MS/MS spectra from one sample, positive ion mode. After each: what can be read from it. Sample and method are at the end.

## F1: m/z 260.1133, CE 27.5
260.112,52(C11H18NO6+ precursor)  134.045,302(C4H8NO4+ (loss of C7H10O2))  130.065,64(C9H8N+ (loss of C2H10O6))  116.035,60(C4H6NO3+ (loss of C7H12O3))  102.056,59(C4H8NO2+ (loss of C7H10O4))  88.040,250(C3H6NO2+ (loss of C8H12O4))  85.065,1000(C5H9O+ (loss of C6H9NO5))  84.081,89(C5H10N+ (loss of C6H8O6))  74.024,84(C2H4NO2+ (loss of C9H14O4))  71.050,102(C4H7O+ (loss of C7H11NO5)).
C11H18NO6+; most likely C11H17NO6 as [M+H]+. No structure assigned. Class: Carboxylic acids and derivatives. Confidence 0.96.
Structure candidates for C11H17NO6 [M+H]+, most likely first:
2-[[2-(oxan-2-yl)acetyl]amino]butanedioic acid, O=C(O)CC(NC(=O)CC1CCCCO1)C(=O)O: 0.21
CC(=O)CCCCC(=O)NC(CC(=O)O)C(=O)O (in silico): 0.04
none of these: 0.75

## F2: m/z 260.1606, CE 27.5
243.134,290(C11H19N2O4+ (loss of NH3))  242.150,667(C11H20N3O3+ (loss of H2O))  197.129,321(C10H17N2O2+ (loss of CH5NO2))  172.043,174  132.102,316(C6H14NO2+ (loss of C5H8N2O2))  98.976,102  86.097,1000(C5H12N+ (loss of C6H10N2O4))  84.081,320(C5H10N+ (loss of C6H12N2O4))  84.045,788(C4H6NO+ (loss of C7H16N2O3))  83.061,565(C4H7N2+ (loss of C7H15NO4)).
C11H22N3O4+; most likely C11H21N3O4 as [M+H]+. No structure assigned. Confidence 0.94.
Structure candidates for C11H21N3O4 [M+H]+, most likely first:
Gln-Ile, CCC(C)C(NC(=O)C(N)CCC(N)=O)C(=O)O: 0.10
Gln-Leu, CC(C)CC(NC(=O)C(N)CCC(N)=O)C(=O)O: 0.06
none of these: 0.84

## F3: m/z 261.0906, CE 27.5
261.094,103  244.064,84(C10H14NO4S+ (loss of NH3))  172.043,1000(C7H10NO2S+ (loss of C3H7NO2))  116.986,81  101.042,384(C5H9S+ (loss of C5H8N2O4))  98.976,164  69.071,220(C5H9+ (loss of C5H8N2O4S))  67.055,87(C5H7+ (loss of C5H10N2O4S))  58.996,82(C2H3S+)  56.966,97.
C10H17N2O4S+; most likely C10H16N2O4S as [M+H]+. No structure assigned. Confidence 0.96.

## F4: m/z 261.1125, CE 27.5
261.112,266(C15H17O4+ precursor)  243.102,255(C15H15O3+ (loss of H2O))  201.091,227(C13H13O2+ (loss of C2H4O2))  173.096,142(C12H13O+ (loss of C3H4O3))  131.086,124(C10H11+ (loss of C5H6O4))  127.039,107(C6H7O3+ (loss of C9H10O))  117.070,1000(C9H9+ (loss of C6H8O4))  111.008,198(C5H3O3+ (loss of C10H14O))  91.055,507(C7H7+ (loss of C8H10O4))  68.998,125(C3HO2+ (loss of C12H16O2)).
C15H17O4+; most likely C15H16O4 as [M+H]+. No structure assigned. Confidence 0.92.

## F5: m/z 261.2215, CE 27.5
261.222,1000(C18H29O+ precursor)  135.117,358(C10H15+ (loss of C8H14O))  121.102,432(C9H13+ (loss of C9H16O))  107.086,441(C8H11+ (loss of C10H18O))  95.086,399(C7H11+ (loss of C11H18O))  93.071,735(C7H9+ (loss of C11H20O))  91.055,308(C7H7+ (loss of C11H22O))  81.071,549(C6H9+ (loss of C12H20O))  79.055,598(C6H7+ (loss of C12H22O))  67.055,398(C5H7+ (loss of C13H22O)).
Composition C18H29O+; not identified further. Confidence 1.00.

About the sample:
Source given for the study: Amorpha fruticosa
Instrument: Q Exactive
Project: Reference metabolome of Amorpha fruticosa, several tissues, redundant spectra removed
